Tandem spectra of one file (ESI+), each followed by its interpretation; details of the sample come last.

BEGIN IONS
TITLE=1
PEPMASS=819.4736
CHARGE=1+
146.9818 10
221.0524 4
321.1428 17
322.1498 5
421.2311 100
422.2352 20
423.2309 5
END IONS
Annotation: Composition C36H78NaO14P2+; not identified further. Class: Organic phosphoric acids and derivatives. Estimated probability 0.99. tR 5.6 min.
Peak assignments: 421.2311 C18H39NaO7P+ | 321.1428 C12H27NaO6P+

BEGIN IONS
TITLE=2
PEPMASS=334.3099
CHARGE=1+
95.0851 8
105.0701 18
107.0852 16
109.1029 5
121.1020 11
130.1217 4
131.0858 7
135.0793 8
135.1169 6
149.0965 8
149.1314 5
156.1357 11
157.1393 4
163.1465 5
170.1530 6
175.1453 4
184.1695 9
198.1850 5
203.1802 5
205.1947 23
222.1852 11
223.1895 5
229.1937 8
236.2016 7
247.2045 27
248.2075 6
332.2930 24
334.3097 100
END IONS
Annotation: Composition C22H40NO+; not identified further. Estimated probability 0.99. tR 8.1 min.
Peak assignments: 334.3097 precursor | 247.2045 C17H27O+ (C5H13N lost) | 222.1852 C14H24NO+ (C8H16 lost) | 205.1947 C15H25+ (C7H15NO lost) | 198.1850 C12H24NO+ (C10H16 lost) | 184.1695 C11H22NO+ (C11H18 lost) | 170.1530 C10H20NO+ (C12H20 lost) | 149.1314 C11H17+ (C11H23NO lost) | 149.0965 C10H13O+ (C12H27N lost) | 135.1169 C10H15+ (C12H25NO lost) | 135.0793 C9H11O+ (C13H29N lost) | 131.0858 C10H11+ | 130.1217 C7H16NO+ | 107.0852 C8H11+ | 105.0701 C8H9+ | 95.0851 C7H11+

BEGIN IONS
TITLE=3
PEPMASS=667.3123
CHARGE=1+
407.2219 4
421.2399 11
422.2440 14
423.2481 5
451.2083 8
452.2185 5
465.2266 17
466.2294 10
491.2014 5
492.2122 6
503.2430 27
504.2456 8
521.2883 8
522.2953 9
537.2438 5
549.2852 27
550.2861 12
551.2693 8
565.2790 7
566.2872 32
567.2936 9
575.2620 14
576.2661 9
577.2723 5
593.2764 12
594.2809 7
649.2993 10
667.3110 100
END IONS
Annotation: Ion C38H43N4O7+, likely [M+H]+ of C38H42N4O7; structure open. Class: Tetrapyrroles and derivatives. Estimated probability 0.91. tR 9.2 min.
Peak assignments: 667.3110 precursor | 649.2993 C38H41N4O6+ (H2O lost) | 594.2809 C37H40NO6+ (CH3N3O lost) | 593.2764 C35H37N4O5+ (C3H6O2 lost) | 576.2661 C32H38N3O7+ (C6H5N lost) | 575.2620 C35H35N4O4+ (C3H8O3 lost) | 567.2936 C34H39N4O4+ (C4H4O3 lost) | 565.2790 C34H37N4O4+ (C4H6O3 lost) | 537.2438 C29H35N3O7+• | 492.2122 C27H30N3O6+ (C11H13NO lost) | 491.2014 C36H27O2+ (C2H16N4O5 lost) | 466.2294 C35H30O+• | 421.2399 C30H31NO+•
Candidates for C38H42N4O7 [M+H]+, with the chance of each: C=Cc1c(C)c2cc3nc(c4c5nc(cc6[nH]c(cc1[nH]2)c(C)c6CC)C(C)=C5C(=O)OC4(O)C(=O)OCC)C(CCC(=O)OCC)C3C, p=0.44 | COC(=O)CCC1=C(C)C2=NC1=CC1=NC(=Cc3[nH]c(c(=C(C)O)c3C)=CC3=NC(=C2)C(CCC(=O)OC)=C3C)C(C)=C1CCC(=O)OC, p=0.06 | CCOC(=O)CC(O)=c1c(C)c2[nH]c1=CC1=NC(=CC3=NC(=CC4=NC(=C2)C(C)=C4CCC(=O)OC)C(CCC(=O)OC)=C3C)C(C)=C1C, p=0.04 | something else, p=0.46

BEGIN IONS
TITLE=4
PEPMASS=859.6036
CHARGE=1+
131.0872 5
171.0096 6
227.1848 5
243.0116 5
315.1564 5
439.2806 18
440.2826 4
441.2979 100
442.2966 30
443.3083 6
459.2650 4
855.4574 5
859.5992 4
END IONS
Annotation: Composition C52H84NaO8+; not identified further. Class: Benzene and substituted derivatives. Estimated probability 0.99. tR 9.7 min.

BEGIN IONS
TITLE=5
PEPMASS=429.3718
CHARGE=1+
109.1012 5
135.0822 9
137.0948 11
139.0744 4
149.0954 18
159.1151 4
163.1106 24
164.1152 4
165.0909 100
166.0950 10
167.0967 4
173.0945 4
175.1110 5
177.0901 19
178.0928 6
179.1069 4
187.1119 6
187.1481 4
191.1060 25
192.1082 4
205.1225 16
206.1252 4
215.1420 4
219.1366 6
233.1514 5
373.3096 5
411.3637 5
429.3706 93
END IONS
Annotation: Composition C29H49O2+; not identified further. Class: Prenol lipids. Estimated probability 0.96. tR 10.4 min.
Peak assignments: 429.3706 precursor | 373.3096 C25H41O2+ (C4H8 lost) | 219.1366 C14H19O2+ | 215.1420 C15H19O+ | 205.1225 C13H17O2+ | 191.1060 C12H15O2+ | 187.1119 C13H15O+ | 179.1069 C11H15O2+ | 177.0901 C11H13O2+ | 175.1110 C12H15O+ | 165.0909 C10H13O2+ | 163.1106 C11H15O+ | 149.0954 C10H13O+ | 139.0744 C8H11O2+ | 137.0948 C9H13O+ | 109.1012 C8H13+

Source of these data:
Sample origin: Alcyonacea (coral)
Acquired on: maXis 4G
Preparation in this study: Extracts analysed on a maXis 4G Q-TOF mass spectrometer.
Run details: method: maXis 4G, LC-MS/MS; material: coral extract
Study: SIO coral
Repository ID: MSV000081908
